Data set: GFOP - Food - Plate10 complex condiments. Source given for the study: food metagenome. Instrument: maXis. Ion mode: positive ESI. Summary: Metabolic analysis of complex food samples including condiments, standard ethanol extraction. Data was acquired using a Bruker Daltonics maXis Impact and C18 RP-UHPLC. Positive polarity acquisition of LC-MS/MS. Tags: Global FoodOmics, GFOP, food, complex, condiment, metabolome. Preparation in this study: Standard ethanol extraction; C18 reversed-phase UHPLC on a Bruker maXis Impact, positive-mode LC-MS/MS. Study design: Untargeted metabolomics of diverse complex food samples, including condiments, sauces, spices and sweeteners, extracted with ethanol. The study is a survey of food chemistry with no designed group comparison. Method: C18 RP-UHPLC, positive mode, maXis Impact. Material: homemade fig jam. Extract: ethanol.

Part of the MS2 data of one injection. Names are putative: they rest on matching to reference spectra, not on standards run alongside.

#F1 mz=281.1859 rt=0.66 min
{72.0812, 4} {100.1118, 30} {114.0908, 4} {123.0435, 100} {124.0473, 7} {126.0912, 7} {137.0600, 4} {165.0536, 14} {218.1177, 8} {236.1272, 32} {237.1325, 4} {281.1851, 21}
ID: Likely formula C15H24N2O3 ([M+H]+, ion C15H25N2O3+).
Peaks: 281.1851 C15H25N2O3+ precursor; 236.1272 C13H18NO3+ (C2H7N lost); 218.1177 C13H16NO2+ (C2H9NO lost); 165.0536 C9H9O3+; 137.0600 C8H9O2+; 126.0912 C7H12NO+; 123.0435 C7H7O2+; 114.0908 C6H12NO+; 100.1118 C6H14N+; 72.0812 C4H10N+

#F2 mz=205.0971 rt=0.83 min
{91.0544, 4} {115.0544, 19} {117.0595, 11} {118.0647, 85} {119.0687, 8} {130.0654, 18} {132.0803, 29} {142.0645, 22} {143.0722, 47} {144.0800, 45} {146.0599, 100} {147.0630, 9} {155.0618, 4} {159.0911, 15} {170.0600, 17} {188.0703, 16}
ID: Putatively Tryptophan (C11H12N2O2, [M+H]+): NC(Cc1c[nH]c2ccccc12)C(=O)O.
Peaks: 188.0703 C11H10NO2+ (NH3 lost); 170.0600 C11H8NO+ (H2O + NH3 lost); 159.0911 C10H11N2+ tryptophan immonium; 146.0599 C9H8NO+ (C2H5NO lost); 144.0800 C10H10N+ (CH3NO2 lost); 143.0722 C10H9N+•; 142.0645 C10H8N+ (CH5NO2 lost); 132.0803 C9H10N+ (piece *Cc1c[nH]c2ccccc12); 130.0654 C9H8N+ indolylmethyl (quinolinium); 118.0647 C8H8N+ (piece *c1c[nH]c2ccccc12); 115.0544 C9H7+ (C2H6N2O2 lost); 91.0544 C7H7+

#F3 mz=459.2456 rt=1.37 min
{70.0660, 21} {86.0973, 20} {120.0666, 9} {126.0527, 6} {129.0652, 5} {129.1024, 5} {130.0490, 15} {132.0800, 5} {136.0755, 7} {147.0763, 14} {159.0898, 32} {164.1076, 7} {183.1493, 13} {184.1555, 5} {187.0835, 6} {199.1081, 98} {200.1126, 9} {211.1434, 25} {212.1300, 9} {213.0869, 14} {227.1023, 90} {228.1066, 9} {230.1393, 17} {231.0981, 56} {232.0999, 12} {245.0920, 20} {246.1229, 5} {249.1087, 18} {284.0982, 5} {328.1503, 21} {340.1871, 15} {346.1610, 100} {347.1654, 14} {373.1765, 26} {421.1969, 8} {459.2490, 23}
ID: Likely formula C20H34N4O8 ([M+H]+, ion C20H35N4O8+). Likely class: Polypeptides.
Candidates for C20H34N4O8 [M+H]+, with the chance of each: 13% CCC(C)C(N)C(=O)N1CCCC1C(=O)NC(CCC(=O)O)C(=O)NC(C(=O)O)C(C)O (in silico); 4% CC(C)CC(N)C(=O)N1CCCC1C(=O)NC(CCC(=O)O)C(=O)NC(C(=O)O)C(C)O (in silico); 83% other
Peaks: 459.2490 C20H35N4O8+ precursor; 346.1610 C14H24N3O7+; 340.1871 C16H26N3O5+; 328.1503 C14H22N3O6+; 249.1087 C9H17N2O6+; 246.1229 C13H16N3O2+; 245.0920 C13H13N2O3+; 231.0981 C9H15N2O5+; 230.1393 C11H20NO4+; 227.1023 C10H15N2O4+; 213.0869 C9H13N2O4+; 211.1434 C11H19N2O2+; 199.1081 C9H15N2O3+; 183.1493 C10H19N2O+; 164.1076 C10H14NO+; 147.0763 C5H11N2O3+; 136.0755 C8H10NO+; 132.0800 C9H10N+; 130.0490 C5H8NO3+; 129.1024 C6H13N2O+; 129.0652 C5H9N2O2+

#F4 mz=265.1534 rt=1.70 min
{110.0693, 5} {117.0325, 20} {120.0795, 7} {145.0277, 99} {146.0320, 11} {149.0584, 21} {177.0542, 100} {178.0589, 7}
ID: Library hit: Feruloylputrescine; C14H20N2O3; [M+H]+; COc1cc(C=CC(=O)NCCCCN)ccc1O.
Peaks: 177.0542 C10H9O3+ feruloyl acylium; 149.0584 C9H9O2+ (piece *C=Cc1ccc(O)c(OC)c1); 145.0277 C9H5O2+; 117.0325 C8H5O+

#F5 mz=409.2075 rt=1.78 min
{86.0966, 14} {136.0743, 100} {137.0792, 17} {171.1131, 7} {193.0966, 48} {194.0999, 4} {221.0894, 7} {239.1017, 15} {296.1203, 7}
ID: Likely formula C19H28N4O6 ([M+H]+, ion C19H29N4O6+).
Peaks: 239.1017 C11H15N2O4+; 193.0966 C10H13N2O2+; 171.1131 C8H15N2O2+; 136.0743 C6H8N4+•; 86.0966 C5H12N+

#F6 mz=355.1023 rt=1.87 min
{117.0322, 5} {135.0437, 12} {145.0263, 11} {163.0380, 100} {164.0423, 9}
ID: C16H18O9, seen as [M+H]+. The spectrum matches Chlorogenic Acid, C1(OC(=O)C=Cc2ccc(O)c(O)c2)CC(O)(C(=O)O)CC(O)C1O (MSI level 2). Ambiguous: Cryptochlorogenic acid (O=C(C=Cc1ccc(O)c(O)c1)OC1C(O)CC(O)(C(=O)O)CC1O) fits too.
Peaks: 163.0380 C9H7O3+; 135.0437 C8H7O2+; 117.0322 C8H5O+

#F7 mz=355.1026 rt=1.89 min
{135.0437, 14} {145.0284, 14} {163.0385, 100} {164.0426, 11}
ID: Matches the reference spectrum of Chlorogenic Acid. Formula C16H18O9, ion [M+H]+, structure C1(O)C(O)CC(O)(C(=O)O)CC1OC(=O)C=Cc1ccc(O)c(O)c1. The isomer Cryptochlorogenic acid (O=C(C=Cc1ccc(O)c(O)c1)OC1C(O)CC(O)(C(=O)O)CC1O) fits about as well.
Peaks: 163.0385 C9H7O3+; 145.0284 C9H5O2+; 135.0437 C8H7O2+

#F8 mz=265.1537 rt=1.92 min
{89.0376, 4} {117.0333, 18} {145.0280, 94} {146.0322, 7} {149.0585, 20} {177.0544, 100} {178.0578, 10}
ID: Putatively Feruloylputrescine (C14H20N2O3, [M+H]+): COc1cc(C=CC(=O)NCCCCN)ccc1O No standard was run, so an isomer is possible.
Peaks: 177.0544 C10H9O3+ feruloyl acylium; 149.0585 C9H9O2+ (piece *C=Cc1ccc(O)c(OC)c1); 145.0280 C9H5O2+; 117.0333 C8H5O+; 89.0376 C7H5+

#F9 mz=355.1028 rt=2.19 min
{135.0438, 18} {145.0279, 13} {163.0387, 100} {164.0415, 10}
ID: Chlorogenic Acid, C16H18O9, [M+H]+, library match (level 2). SMILES O=C(C=Cc1ccc(O)c(O)c1)OC1CC(O)(C(=O)O)CC(O)C1O Could also be Cryptochlorogenic acid (O=C(C=Cc1ccc(O)c(O)c1)OC1C(O)CC(O)(C(=O)O)CC1O).
Peaks: 163.0387 C9H7O3+; 145.0279 C9H5O2+; 135.0438 C8H7O2+

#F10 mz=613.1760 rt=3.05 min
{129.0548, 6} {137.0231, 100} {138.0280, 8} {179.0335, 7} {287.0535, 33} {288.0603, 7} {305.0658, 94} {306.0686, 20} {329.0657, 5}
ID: Ion formula C27H33O16+; adduct and structure open.
Peaks: 329.0657 C17H13O7+; 305.0658 C15H13O7+; 287.0535 C15H11O6+; 179.0335 C9H7O4+; 137.0231 C7H5O3+; 129.0548 C6H9O3+

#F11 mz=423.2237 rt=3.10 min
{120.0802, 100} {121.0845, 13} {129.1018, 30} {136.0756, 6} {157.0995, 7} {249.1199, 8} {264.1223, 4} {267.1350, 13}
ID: Likely formula C20H30N4O6 ([M+H]+, ion C20H31N4O6+).
Candidates for C20H30N4O6 [M+H]+, with the chance of each: 17% CC(C)C(NC(=O)CN)C(=O)NC(Cc1ccccc1)C(=O)NC(C(=O)O)C(C)O (in silico); 83% other
Peaks: 264.1223 C14H18NO4+; 136.0756 C8H10NO+; 129.1018 C6H13N2O+; 120.0802 C8H10N+

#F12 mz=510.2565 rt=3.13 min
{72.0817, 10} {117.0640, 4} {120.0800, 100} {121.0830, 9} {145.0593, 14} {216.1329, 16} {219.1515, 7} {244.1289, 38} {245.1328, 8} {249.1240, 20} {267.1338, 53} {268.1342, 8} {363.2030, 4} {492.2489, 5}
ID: Likely formula C23H35N5O8 ([M+H]+, ion C23H36N5O8+).
Peaks: 363.2030 C18H27N4O4+; 267.1338 C13H19N2O4+; 249.1240 C13H17N2O3+; 244.1289 C10H18N3O4+; 216.1329 C9H18N3O3+; 120.0800 C8H10N+

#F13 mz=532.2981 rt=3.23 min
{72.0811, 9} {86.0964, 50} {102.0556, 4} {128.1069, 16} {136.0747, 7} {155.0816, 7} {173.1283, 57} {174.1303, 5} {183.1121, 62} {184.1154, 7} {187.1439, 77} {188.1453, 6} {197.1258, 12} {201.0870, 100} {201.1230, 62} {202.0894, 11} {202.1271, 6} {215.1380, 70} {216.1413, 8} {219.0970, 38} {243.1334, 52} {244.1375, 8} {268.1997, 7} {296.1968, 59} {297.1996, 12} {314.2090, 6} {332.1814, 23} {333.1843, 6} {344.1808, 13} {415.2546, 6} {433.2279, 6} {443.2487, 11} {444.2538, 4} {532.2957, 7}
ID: Likely formula C23H41N5O9 ([M+H]+, ion C23H42N5O9+).
Candidates for C23H41N5O9 [M+H]+, with the chance of each: 11% CC(C)CC(NC(=O)C(NC(=O)C(N)C(C)C)C(C)O)C(=O)NC(CCC(=O)O)C(=O)NC(C)C(=O)O (in silico); 89% other
Peaks: 532.2957 C23H42N5O9+ precursor; 443.2487 C20H35N4O7+ (C3H7NO2 lost); 433.2279 C18H33N4O8+ (C5H9NO lost); 415.2546 C19H35N4O6+; 344.1808 C15H26N3O6+; 332.1814 C14H26N3O6+; 314.2090 C20H28NO2+; 296.1968 C15H26N3O3+; 243.1334 C11H19N2O4+; 219.0970 C8H15N2O5+; 215.1380 C10H19N2O3+; 201.1230 C9H17N2O3+; 201.0870 C8H13N2O4+; 197.1258 C8H15N5O+•; 187.1439 C9H19N2O2+; 183.1121 C9H15N2O2+; 173.1283 C8H17N2O2+; 155.0816 C7H11N2O2+; 136.0747 C8H10NO+; 128.1069 C7H14NO+; 102.0556 C4H8NO2+; 86.0964 C5H12N+; 72.0811 C4H10N+

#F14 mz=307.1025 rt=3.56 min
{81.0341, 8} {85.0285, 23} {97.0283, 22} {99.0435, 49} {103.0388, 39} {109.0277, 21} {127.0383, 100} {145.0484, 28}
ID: Ion formula C12H19O9+; adduct and structure open.
Peaks: 145.0484 C6H9O4+; 127.0383 C6H7O3+; 109.0277 C6H5O2+; 103.0388 C4H7O3+; 99.0435 C5H7O2+; 97.0283 C5H5O2+; 85.0285 C4H5O2+; 81.0341 C5H5O+

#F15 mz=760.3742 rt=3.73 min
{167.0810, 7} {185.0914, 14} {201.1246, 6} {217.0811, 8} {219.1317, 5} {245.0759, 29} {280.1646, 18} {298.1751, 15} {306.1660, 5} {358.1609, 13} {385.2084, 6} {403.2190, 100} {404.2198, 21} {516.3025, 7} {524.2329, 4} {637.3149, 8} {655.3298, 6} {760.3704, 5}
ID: Unassigned.

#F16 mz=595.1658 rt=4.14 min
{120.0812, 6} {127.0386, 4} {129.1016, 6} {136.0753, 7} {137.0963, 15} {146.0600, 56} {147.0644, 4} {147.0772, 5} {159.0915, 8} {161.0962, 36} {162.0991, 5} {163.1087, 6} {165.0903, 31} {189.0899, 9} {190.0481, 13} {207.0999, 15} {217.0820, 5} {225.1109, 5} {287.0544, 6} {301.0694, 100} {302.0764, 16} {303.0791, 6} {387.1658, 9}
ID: Ion formula C27H31O15+; adduct and structure open. Likely class: Flavonoids.
Peaks: 302.0764 C16H14O6+•; 301.0694 C16H13O6+; 287.0544 C15H11O6+; 225.1109 C12H17O4+; 189.0899 C12H13O2+; 165.0903 C10H13O2+; 161.0962 C11H13O+; 137.0963 C9H13O+; 127.0386 C6H7O3+

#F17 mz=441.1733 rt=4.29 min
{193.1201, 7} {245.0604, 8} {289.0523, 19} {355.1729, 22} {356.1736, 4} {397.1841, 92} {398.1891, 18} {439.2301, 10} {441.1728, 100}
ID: Likely formula C19H30O10 ([M+Na]+, ion C19H30NaO10+).
Peaks: 441.1728 C19H30NaO10+ precursor; 397.1841 C18H30NaO8+ (CO2 lost); 355.1729 C16H28NaO7+ (C3H2O3 lost); 289.0523 C9H14NaO9+; 193.1201 C10H18NaO2+

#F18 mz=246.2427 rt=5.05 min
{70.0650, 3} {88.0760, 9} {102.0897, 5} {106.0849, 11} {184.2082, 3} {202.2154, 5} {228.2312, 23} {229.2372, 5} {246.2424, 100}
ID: Ion formula C14H32NO2+; adduct and structure open.
Peaks: 246.2424 C14H32NO2+ precursor; 228.2312 C14H30NO+ (H2O lost); 202.2154 C12H28NO+ (C2H4O lost)
